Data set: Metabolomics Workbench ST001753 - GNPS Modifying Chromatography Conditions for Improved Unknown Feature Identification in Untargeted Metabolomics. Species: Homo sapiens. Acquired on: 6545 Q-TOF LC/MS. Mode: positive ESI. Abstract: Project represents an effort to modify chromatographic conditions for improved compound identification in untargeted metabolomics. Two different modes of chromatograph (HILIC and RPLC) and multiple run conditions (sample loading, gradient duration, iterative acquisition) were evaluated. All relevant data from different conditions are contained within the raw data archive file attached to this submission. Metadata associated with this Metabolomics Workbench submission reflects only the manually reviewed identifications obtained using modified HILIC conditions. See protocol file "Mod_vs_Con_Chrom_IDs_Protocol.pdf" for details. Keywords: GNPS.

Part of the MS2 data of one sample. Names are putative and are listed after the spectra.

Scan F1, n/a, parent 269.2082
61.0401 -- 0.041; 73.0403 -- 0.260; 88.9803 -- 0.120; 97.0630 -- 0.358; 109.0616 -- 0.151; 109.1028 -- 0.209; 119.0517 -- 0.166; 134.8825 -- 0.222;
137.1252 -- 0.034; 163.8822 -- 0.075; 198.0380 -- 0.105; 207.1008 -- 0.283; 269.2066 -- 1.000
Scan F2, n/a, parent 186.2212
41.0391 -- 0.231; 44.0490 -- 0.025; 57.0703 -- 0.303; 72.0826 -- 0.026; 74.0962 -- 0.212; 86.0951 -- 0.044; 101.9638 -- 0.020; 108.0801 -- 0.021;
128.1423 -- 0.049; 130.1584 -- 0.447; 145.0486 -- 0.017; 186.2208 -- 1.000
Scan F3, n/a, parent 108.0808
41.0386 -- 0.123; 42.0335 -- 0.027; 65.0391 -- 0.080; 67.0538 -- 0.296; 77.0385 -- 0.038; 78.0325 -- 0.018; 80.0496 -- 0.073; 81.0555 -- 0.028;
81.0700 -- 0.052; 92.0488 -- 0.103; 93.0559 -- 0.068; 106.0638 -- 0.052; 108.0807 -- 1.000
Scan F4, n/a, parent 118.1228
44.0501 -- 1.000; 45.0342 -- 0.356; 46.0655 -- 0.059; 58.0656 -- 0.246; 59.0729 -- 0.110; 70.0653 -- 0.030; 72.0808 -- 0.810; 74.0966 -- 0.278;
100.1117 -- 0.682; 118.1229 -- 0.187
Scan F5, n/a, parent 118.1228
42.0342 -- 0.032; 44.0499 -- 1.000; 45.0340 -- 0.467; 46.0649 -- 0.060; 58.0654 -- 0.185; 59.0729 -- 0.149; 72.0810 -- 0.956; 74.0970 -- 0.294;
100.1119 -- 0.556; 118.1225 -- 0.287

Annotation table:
F1 (269.2082): No confident match or formula.
F2 (186.2212): Ion formula C12H28N+; adduct and structure open. Class: Organonitrogen compounds.
Assigned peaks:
m/z 41.0391 C3H5+
m/z 44.0490 C2H6N+
m/z 57.0703 C4H9+
m/z 74.0962 C4H12N+
m/z 128.1423 C8H18N+ (C4H10 lost)
m/z 130.1584 C8H20N+ (C4H8 lost)
m/z 186.2208 precursor
F3 (108.0808): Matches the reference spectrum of 2,6-Dimethylpyridine. Formula C7H9N, ion [M+H]+, structure c1ccc(C)nc1C. Stereochemistry is not determined.
Assigned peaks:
m/z 41.0386 C3H5+ (C4H5N lost)
m/z 42.0335 C2H4N+ (C5H6 lost)
m/z 65.0391 C5H5+ (C2H5N lost)
m/z 67.0538 C5H7+ (C2H3N lost)
m/z 80.0496 C5H6N+ (C2H4 lost)
m/z 92.0488 C6H6N+ (CH4 lost)
m/z 108.0807 precursor
F4 (118.1228): N,N-Diethylethanolamine, C6H15NO, [M+H]+, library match (level 2). SMILES CCN(CC)CCO.
Assigned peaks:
m/z 44.0501 C2H6N+ (C4H10O lost)
m/z 45.0342 C2H5O+ (C4H11N lost)
m/z 46.0655 C2H8N+ (C4H8O lost)
m/z 58.0656 C3H8N+ (C3H8O lost)
m/z 70.0653 C4H8N+ (C2H8O lost)
m/z 72.0808 C4H10N+ (C2H6O lost)
m/z 74.0966 C4H12N+ (C2H4O lost)
m/z 100.1117 C6H14N+ (H2O lost)
m/z 118.1229 precursor
F5 (118.1228): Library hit: N,N-Diethylethanolamine; C6H15NO; [M+H]+; CCN(CC)CCO. A positional isomer or stereoisomer could give the same spectrum. Class: Organic nitrogen compounds > Organonitrogen compounds.
Assigned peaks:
m/z 44.0499 C2H6N+ (C4H10O lost)
m/z 45.0340 C2H5O+ (C4H11N lost)
m/z 46.0649 C2H8N+ (C4H8O lost)
m/z 58.0654 C3H8N+ (C3H8O lost)
m/z 72.0810 C4H10N+ (C2H6O lost)
m/z 74.0970 C4H12N+ (C2H4O lost)
m/z 100.1119 C6H14N+ (H2O lost)
m/z 118.1225 precursor
